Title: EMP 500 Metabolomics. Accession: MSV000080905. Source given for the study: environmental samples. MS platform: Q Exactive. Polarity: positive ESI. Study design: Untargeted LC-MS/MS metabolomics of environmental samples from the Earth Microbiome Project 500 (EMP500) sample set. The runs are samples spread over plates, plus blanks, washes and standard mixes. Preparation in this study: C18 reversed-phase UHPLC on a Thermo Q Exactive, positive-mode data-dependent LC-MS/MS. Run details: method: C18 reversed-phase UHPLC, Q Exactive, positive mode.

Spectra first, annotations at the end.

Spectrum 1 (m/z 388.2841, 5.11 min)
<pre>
104.0706 ... 100 [C4H10NO2+]
131.0855 ... 13 [C10H11+]
93.0699 ... 11 [C7H9+]
91.0542 ... 11 [C7H7+]
81.0700 ... 10 [C6H9+]
145.1012 ... 10 [C11H13+]
119.0856 ... 10 [C9H11+]
79.0544 ... 9 [C6H7+]
117.0698 ... 9 [C9H9+]
105.0694 ... 9 [C8H9+]
67.0546 ... 9 [C5H7+]
95.0855 ... 9 [C7H11+]
201.1637 ... 8 [C15H21+]
159.1168 ... 8 [C12H15+]
107.0855 ... 8 [C8H11+]
133.1011 ... 8 [C10H13+]
121.1012 ... 7 [C9H13+]
89.0598 ... 7
285.2207 ... 7 [C20H29O+]
135.1167 ... 7 [C10H15+]
173.1325 ... 6 [C13H17+]
120.0809 ... 6 [C8H10N+]
</pre>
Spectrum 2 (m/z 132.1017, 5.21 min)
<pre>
86.0965 ... 100 [C5H12N+ loss of CH2O2]
88.0042 ... 36
97.0095 ... 23
89.0019 ... 19
98.0072 ... 12
115.9640 ... 7
69.0701 ... 4 [C5H9+ loss of CH5NO2]
132.1018 ... 3 [C6H14NO2+ precursor]
117.9594 ... 3
87.0997 ... 3
116.9720 ... 2
</pre>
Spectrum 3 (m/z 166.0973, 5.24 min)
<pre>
124.0869 ... 100 [C6H10N3+ loss of C2H2O]
120.0807 ... 44
166.0973 ... 38 [C8H12N3O+ precursor]
84.9598 ... 11
148.0868 ... 11 [C8H10N3+ loss of H2O]
125.0821 ... 9
125.0709 ... 8 [C6H9N2O+ loss of C2H3N]
83.0605 ... 8 [C4H7N2+ loss of C4H5NO]
107.0603 ... 6 [C6H7N2+ loss of C2H5NO]
84.0445 ... 6 [C4H6NO+ loss of C4H6N2]
59.0608 ... 4
149.0708 ... 3
102.9701 ... 3
125.0905 ... 2
</pre>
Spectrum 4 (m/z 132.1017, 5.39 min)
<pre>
86.0965 ... 100 [C5H12N+ loss of CH2O2]
88.0042 ... 40
97.0095 ... 24
89.0019 ... 23
98.0072 ... 13
115.9640 ... 8
69.0702 ... 5 [C5H9+ loss of CH5NO2]
132.1018 ... 4 [C6H14NO2+ precursor]
117.9594 ... 4
87.0997 ... 3
116.9719 ... 2
</pre>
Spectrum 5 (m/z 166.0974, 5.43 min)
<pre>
124.0869 ... 100 [C6H10N3+ loss of C2H2O]
166.0973 ... 42 [C8H12N3O+ precursor]
120.0808 ... 30
148.0867 ... 10 [C8H10N3+ loss of H2O]
125.0821 ... 8
125.0709 ... 8 [C6H9N2O+ loss of C2H3N]
83.0605 ... 8 [C4H7N2+ loss of C4H5NO]
107.0604 ... 6 [C6H7N2+ loss of C2H5NO]
84.9598 ... 5
84.0444 ... 5 [C4H6NO+ loss of C4H6N2]
149.0706 ... 4
59.0608 ... 3
125.0905 ... 2
</pre>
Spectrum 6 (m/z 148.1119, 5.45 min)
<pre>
105.0699 ... 100 [C8H9+ loss of C2H5N]
84.0445 ... 22
148.1120 ... 17 [C10H14N+ precursor]
102.0549 ... 7
130.0499 ... 6
106.0733 ... 5
123.9642 ... 4
124.9681 ... 3
</pre>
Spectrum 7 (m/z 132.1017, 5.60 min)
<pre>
86.0965 ... 100 [C5H12N+ loss of CH2O2]
88.0042 ... 30
97.0095 ... 17
89.0019 ... 16
98.0072 ... 10
115.9640 ... 6
132.1018 ... 4 [C6H14NO2+ precursor]
69.0702 ... 4
87.0997 ... 3
117.9594 ... 3
</pre>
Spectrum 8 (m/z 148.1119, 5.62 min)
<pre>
105.0698 ... 100 [C8H9+ loss of C2H5N]
84.0444 ... 22
148.1118 ... 17 [C10H14N+ precursor]
102.0549 ... 8
130.0498 ... 6
106.0731 ... 5
123.9645 ... 4
124.9678 ... 3
</pre>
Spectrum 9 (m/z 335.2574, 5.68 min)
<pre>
335.2574 ... 100 [C21H35O3+ precursor]
151.1117 ... 71 [C10H15O+]
179.1429 ... 32 [C12H19O+]
123.0803 ... 15 [C8H11O+]
303.2305 ... 8 [C20H31O2+ loss of CH4O]
95.0854 ... 8 [C7H11+]
279.1953 ... 7 [C17H27O3+ loss of C4H8]
81.0700 ... 6 [C6H9+]
137.0962 ... 5 [C9H13O+]
109.0647 ... 4 [C7H9O+]
121.1010 ... 4 [C9H13+]
109.1012 ... 4 [C8H13+]
165.1273 ... 4 [C11H17O+]
71.0493 ... 4 [C4H7O+]
69.0702 ... 4 [C5H9+]
107.0856 ... 3 [C8H11+]
139.1118 ... 3 [C9H15O+]
123.1167 ... 3 [C9H15+]
147.1168 ... 3 [C11H15+]
119.0853 ... 3 [C9H11+]
152.1148 ... 3
93.0698 ... 3 [C7H9+]
</pre>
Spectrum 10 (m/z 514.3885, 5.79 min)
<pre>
386.2689 ... 100 [C24H36NO3+]
258.1848 ... 56 [C17H24NO+]
105.0699 ... 49 [C8H9+]
387.2721 ... 10
414.3005 ... 5 [C26H40NO3+]
514.3882 ... 4 [C32H52NO4+ precursor]
259.1880 ... 3
230.1541 ... 2
202.1226 ... 2
</pre>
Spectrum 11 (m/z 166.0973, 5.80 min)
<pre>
124.0869 ... 100 [C6H10N3+ loss of C2H2O]
166.0974 ... 43 [C8H12N3O+ precursor]
120.0807 ... 20
148.0867 ... 10 [C8H10N3+ loss of H2O]
125.0821 ... 9
125.0709 ... 9 [C6H9N2O+ loss of C2H3N]
83.0604 ... 8 [C4H7N2+ loss of C4H5NO]
84.0445 ... 6 [C4H6NO+ loss of C4H6N2]
149.0714 ... 4 [C8H9N2O+ loss of NH3]
107.0603 ... 4 [C6H7N2+ loss of C2H5NO]
59.0608 ... 2
125.0904 ... 2
</pre>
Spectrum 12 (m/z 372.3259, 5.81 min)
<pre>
105.0699 ... 100 [C8H9+]
122.0964 ... 78 [C8H12N+]
372.3262 ... 65 [C25H42NO+ precursor]
69.0702 ... 7 [C5H9+]
148.0757 ... 7 [C9H10NO+]
89.0597 ... 6
73.0286 ... 5
83.0856 ... 5 [C6H11+]
97.1012 ... 4 [C7H13+]
133.0860 ... 4
95.0855 ... 4
81.0700 ... 4
57.0703 ... 4
204.1383 ... 3
190.1226 ... 3
106.0734 ... 3
123.0999 ... 3
71.0858 ... 3
218.1536 ... 3
55.0547 ... 3
135.1168 ... 3
232.1693 ... 2
</pre>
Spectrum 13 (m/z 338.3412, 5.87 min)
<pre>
338.3414 ... 100 [C22H44NO+ precursor]
88.1121 ... 56 [C5H14N+]
71.0858 ... 23 [C5H11+]
296.1490 ... 16
69.0701 ... 10 [C5H9+]
83.0856 ... 8 [C6H11+]
97.1013 ... 7 [C7H13+]
169.9858 ... 7
298.3100 ... 6 [C19H40NO+ loss of C3H4]
95.0854 ... 4 [C7H11+]
57.0702 ... 4 [C4H9+]
80.9479 ... 4
156.1385 ... 3 [C9H18NO+]
184.1690 ... 3 [C11H22NO+]
170.1531 ... 3 [C10H20NO+]
81.0699 ... 3 [C6H9+]
82.9448 ... 3
135.1172 ... 2 [C10H15+]
315.9471 ... 2
297.1541 ... 2
93.0691 ... 2
96.9217 ... 2
</pre>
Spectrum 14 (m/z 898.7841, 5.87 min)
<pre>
601.5187 ... 100 [C39H69O4+]
81.0700 ... 88 [C6H9+]
95.0855 ... 84 [C7H11+]
67.0546 ... 76 [C5H7+]
599.5054 ... 48 [C39H67O4+]
109.1013 ... 40 [C8H13+]
69.0702 ... 33 [C5H9+]
121.1011 ... 32 [C9H13+]
93.0699 ... 23 [C7H9+]
107.0855 ... 21 [C8H11+]
135.1169 ... 21 [C10H15+]
97.1013 ... 21 [C7H13+]
83.0856 ... 20 [C6H11+]
123.1167 ... 19 [C9H15+]
55.0547 ... 18 [C4H7+]
79.0544 ... 16 [C6H7+]
602.5231 ... 16
600.5042 ... 15
263.2366 ... 14 [C18H31O+]
137.1324 ... 14 [C10H17+]
57.0703 ... 8 [C4H9+]
265.2523 ... 7 [C18H33O+]
</pre>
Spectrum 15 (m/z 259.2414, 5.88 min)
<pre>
259.2414 ... 100 [C19H31+ precursor]
203.1794 ... 58 [C15H23+ loss of C4H8]
133.1012 ... 37 [C10H13+]
81.0699 ... 35 [C6H9+]
175.1482 ... 31 [C13H19+ loss of C6H12]
95.0855 ... 22 [C7H11+]
147.1167 ... 21 [C11H15+]
105.0698 ... 17 [C8H9+]
119.0854 ... 15 [C9H11+]
217.1953 ... 14 [C16H25+ loss of C3H6]
161.1321 ... 12 [C12H17+ loss of C7H14]
82.9450 ... 11
189.1640 ... 10 [C14H21+ loss of C5H10]
107.0853 ... 10 [C8H11+]
69.0701 ... 9 [C5H9+]
109.1014 ... 6 [C8H13+]
80.9479 ... 5
93.0698 ... 5 [C7H9+]
107.0602 ... 4
83.0855 ... 4 [C6H11+]
204.1830 ... 4
90.9765 ... 3
</pre>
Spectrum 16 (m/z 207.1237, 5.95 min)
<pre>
165.1134 ... 100 [C8H13N4+ loss of C2H2O]
207.1246 ... 35 [C10H15N4O+ precursor]
166.0973 ... 28 [C8H12N3O+ loss of C2H3N]
148.0867 ... 25 [C8H10N3+ loss of C2H5NO]
124.0868 ... 23 [C6H10N3+ loss of C4H5NO]
80.9479 ... 19
115.9640 ... 16
83.0605 ... 15 [C4H7N2+]
149.0708 ... 13 [C8H9N2O+ loss of C2H6N2]
133.9740 ... 8
190.0981 ... 6 [C10H12N3O+ loss of NH3]
120.0807 ... 6 [C8H10N+ loss of C2H5N3O]
73.0650 ... 4 [C4H9O+]
184.0030 ... 4
125.0714 ... 4
167.0809 ... 2
84.0443 ... 2
</pre>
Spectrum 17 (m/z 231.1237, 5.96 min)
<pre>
231.1236 ... 100 [C12H15N4O+ precursor]
148.0869 ... 12 [C8H10N3+ loss of C4H5NO]
150.0661 ... 10 [C7H8N3O+ loss of C5H7N]
149.0710 ... 9 [C8H9N2O+ loss of C4H6N2]
190.0969 ... 9 [C10H12N3O+ loss of C2H3N]
107.0602 ... 9 [C6H7N2+]
189.1140 ... 8 [C10H13N4+ loss of C2H2O]
83.0603 ... 4 [C4H7N2+]
82.0651 ... 3 [C5H8N+]
162.9982 ... 3
125.0706 ... 3 [C6H9N2O+]
147.0917 ... 1 [C9H11N2+ loss of C3H4N2O]
124.0868 ... 1 [C6H10N3+]
184.8885 ... 1
66.0341 ... 1 [C4H4N+]
172.0874 ... 1 [C10H10N3+ loss of C2H5NO]
84.0444 ... 1 [C4H6NO+]
90.9769 ... 1
81.0330 ... 1 [C5H5O+]
105.9358 ... 1
60.0852 ... 1
72.0812 ... 1 [C4H10N+]
</pre>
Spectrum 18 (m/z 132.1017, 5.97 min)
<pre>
86.0965 ... 100 [C5H12N+ loss of CH2O2]
88.0042 ... 20
97.0095 ... 13
89.0019 ... 11
132.1018 ... 8 [C6H14NO2+ precursor]
90.0549 ... 8 [C3H8NO2+ loss of C3H6]
98.0071 ... 6
69.0701 ... 4 [C5H9+ loss of CH5NO2]
115.9640 ... 4
87.0997 ... 3
</pre>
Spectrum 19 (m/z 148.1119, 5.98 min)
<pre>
105.0698 ... 100 [C8H9+ loss of C2H5N]
84.0444 ... 19
148.1120 ... 17 [C10H14N+ precursor]
102.0549 ... 6
106.0731 ... 5
130.0498 ... 5
123.9643 ... 2
</pre>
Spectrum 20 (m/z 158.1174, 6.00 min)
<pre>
112.1120 ... 100 [C7H14N+ loss of CH2O2]
86.0965 ... 50 [C5H12N+ loss of C3H4O2]
158.1175 ... 40 [C8H16NO2+ precursor]
102.0912 ... 27 [C5H12NO+ loss of C3H4O]
72.0810 ... 25 [C4H10N+ loss of C4H6O2]
56.0499 ... 19 [C3H6N+]
102.0549 ... 19 [C4H8NO2+ loss of C4H8]
90.9764 ... 14
69.0702 ... 13 [C5H9+ loss of C3H7NO2]
100.0755 ... 10 [C5H10NO+ loss of C3H6O]
70.0654 ... 9 [C4H8N+ loss of C4H8O2]
116.0706 ... 8 [C5H10NO2+ loss of C3H6]
118.0860 ... 7 [C5H12NO2+ loss of C3H4]
99.0803 ... 7 [C6H11O+ loss of C2H5NO]
130.1229 ... 6 [C7H16NO+ loss of CO]
59.0607 ... 6
57.0702 ... 6 [C4H9+]
99.0554 ... 5
98.0600 ... 5 [C5H8NO+ loss of C3H8O]
112.0754 ... 3
58.0656 ... 3
85.0395 ... 3
</pre>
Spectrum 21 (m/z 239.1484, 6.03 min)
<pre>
89.0597 ... 100 [C4H9O2+]
73.0286 ... 45 [C3H5O2+]
133.0859 ... 40 [C6H13O3+]
195.1226 ... 28 [C8H19O5+ loss of C2H4O]
87.0440 ... 10 [C4H7O2+]
223.1182 ... 7 [C9H19O6+ loss of CH4]
107.0702 ... 3
151.0969 ... 3
177.1121 ... 3
59.0497 ... 2
</pre>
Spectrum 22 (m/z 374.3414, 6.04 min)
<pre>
105.0698 ... 100 [C8H9+]
374.3412 ... 71 [C25H44NO+ precursor]
122.0963 ... 67 [C8H12N+]
57.0704 ... 8 [C4H9+]
71.0858 ... 3
95.0856 ... 2
73.0284 ... 2
85.1017 ... 2
</pre>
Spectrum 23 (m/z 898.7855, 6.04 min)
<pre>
601.5190 ... 100 [C39H69O4+]
81.0700 ... 100 [C6H9+]
95.0855 ... 86 [C7H11+]
67.0545 ... 70 [C5H7+]
599.5033 ... 51 [C39H67O4+]
109.1012 ... 48 [C8H13+]
69.0702 ... 37 [C5H9+]
83.0856 ... 31 [C6H11+]
93.0698 ... 30 [C7H9+]
121.1010 ... 29 [C9H13+]
135.1168 ... 23 [C10H15+]
79.0544 ... 23 [C6H7+]
107.0855 ... 22 [C8H11+]
55.0547 ... 20 [C4H7+]
97.1011 ... 20 [C7H13+]
123.1165 ... 19 [C9H15+]
263.2371 ... 17 [C18H31O+]
133.1008 ... 15 [C10H13+]
602.5211 ... 12
149.1327 ... 12 [C11H17+]
57.0702 ... 10 [C4H9+]
339.2882 ... 10 [C21H39O3+]
</pre>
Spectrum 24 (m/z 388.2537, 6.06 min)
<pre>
89.0597 ... 100 [C4H9O2+]
133.0860 ... 62 [C6H13O3+]
371.2261 ... 24 [C16H35O9+ loss of NH3]
177.1121 ... 17 [C8H17O4+]
309.7764 ... 3
87.0443 ... 3
</pre>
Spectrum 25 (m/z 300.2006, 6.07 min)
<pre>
89.0597 ... 100 [C4H9O2+]
133.0858 ... 56 [C6H13O3+]
283.1762 ... 32 [C12H27O7+ loss of NH3]
177.1123 ... 15
87.0441 ... 4
193.8799 ... 3
73.0634 ... 2
50.9719 ... 2
</pre>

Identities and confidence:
1 (388.2841): Ion C24H38NO3+, likely [M+H]+ of C24H37NO3; structure open. Likely class: Carboxylic acids and derivatives.
2 (132.1017): Ion C6H14NO2+, likely [M+H]+ of C6H13NO2; structure open. Likely class: Carboxylic acids and derivatives.
Ranked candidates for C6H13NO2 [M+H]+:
  Leucine, CC(C)CC(N)C(=O)O, p=0.13
  Isoleucine, CCC(C)C(N)C(=O)O, p=0.06
  Norleucine, CCCCC(N)C(=O)O, p=0.04
  other, p=0.77
3 (166.0973): Ion C8H12N3O+, likely [M+H]+ of C8H11N3O; structure open.
4 (132.1017): Ion C6H14NO2+, likely [M+H]+ of C6H13NO2; structure open. Likely class: Carboxylic acids and derivatives. Estimated probability 1.00.
Ranked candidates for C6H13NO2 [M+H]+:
  Leucine, CC(C)CC(N)C(=O)O, p=0.13
  Isoleucine, CCC(C)C(N)C(=O)O, p=0.06
  Norleucine, CCCCC(N)C(=O)O, p=0.04
  other, p=0.77
5 (166.0974): Ion C8H12N3O+, likely [M+H]+ of C8H11N3O; structure open.
Ranked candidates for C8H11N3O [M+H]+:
  N-(2,5-dimethylpyrimidin-4-yl)acetamide, CC(=O)Nc1nc(C)ncc1C (in silico), p=0.09
  CC(=O)Nc1cnc(C)nc1C (in silico), p=0.04
  CC(=O)Nc1nc(C)cnc1C (in silico), p=0.04
  other, p=0.83
6 (148.1119): The ion is C10H14N+. Estimated probability 0.99.
7 (132.1017): Ion C6H14NO2+, likely [M+H]+ of C6H13NO2; structure open. Likely class: Carboxylic acids and derivatives. Estimated probability 1.00.
Ranked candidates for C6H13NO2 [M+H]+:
  Leucine, CC(C)CC(N)C(=O)O, p=0.13
  Isoleucine, CCC(C)C(N)C(=O)O, p=0.06
  Norleucine, CCCCC(N)C(=O)O, p=0.04
  other, p=0.77
8 (148.1119): The ion is C10H14N+.
9 (335.2574): The ion is C21H35O3+. Estimated probability 1.00.
10 (514.3885): Tentative composition C32H52NO4+. Estimated probability 0.73.
11 (166.0973): The ion is C8H12N3O+.
12 (372.3259): Ion C25H42NO+, likely [M+H]+ of C25H41NO; structure open. Likely class: Benzene and substituted derivatives. Estimated probability 0.92.
13 (338.3412): Ion C22H44NO+, likely [M+H]+ of C22H43NO; structure open. Likely class: Fatty Acyls.
Ranked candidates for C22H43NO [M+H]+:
  CCCCC=CCCCCCCCCCCC(=O)NCCCCC (in silico), p=0.17
  other, p=0.83
14 (898.7841): [M+NH4]+ of TG 54:5, C57H100O6 (rule-based lipid annotation).
15 (259.2414): The ion is C19H31+.
16 (207.1237): The ion is C10H15N4O+. Estimated probability 0.95.
17 (231.1237): The ion is C12H15N4O+. Estimated probability 1.00.
18 (132.1017): Ion C6H14NO2+, likely [M+H]+ of C6H13NO2; structure open. Likely class: Carboxylic acids and derivatives. Estimated probability 1.00.
Ranked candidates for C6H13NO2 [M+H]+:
  Leucine, CC(C)CC(N)C(=O)O, p=0.13
  Isoleucine, CCC(C)C(N)C(=O)O, p=0.06
  Norleucine, CCCCC(N)C(=O)O, p=0.04
  other, p=0.77
19 (148.1119): The ion is C10H14N+. Estimated probability 0.99.
20 (158.1174): Ion C8H16NO2+, likely [M+H]+ of C8H15NO2; structure open. Likely class: Carboxylic acids and derivatives. Estimated probability 0.87.
21 (239.1484): The ion is C10H23O6+. Likely class: Organooxygen compounds.
22 (374.3414): Ion C25H44NO+, likely [M+H]+ of C25H43NO; structure open. Likely class: Fatty Acyls. Estimated probability 0.99.
23 (898.7855): triacylglycerol; TG 54:5; C57H100O6; [M+NH4]+. Only the total of carbons and double bonds is known.
24 (388.2537): Best structure, with high confidence: Octaethylene glycol, OCCOCCOCCOCCOCCOCCOCCOCCO (C16H34O9, [M+NH4]+). Likely class: Organooxygen compounds.
Ranked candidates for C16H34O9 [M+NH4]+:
  Octaethylene glycol, OCCOCCOCCOCCOCCOCCOCCOCCO, p=0.91
  other, p=0.09
25 (300.2006): Best structure, with high confidence: Hexaethylene glycol, OCCOCCOCCOCCOCCOCCO (C12H26O7, [M+NH4]+). Likely class: Organooxygen compounds. Estimated probability 0.94.
Ranked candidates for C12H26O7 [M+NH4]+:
  Hexaethylene glycol, OCCOCCOCCOCCOCCOCCO, p=0.94
  other, p=0.06
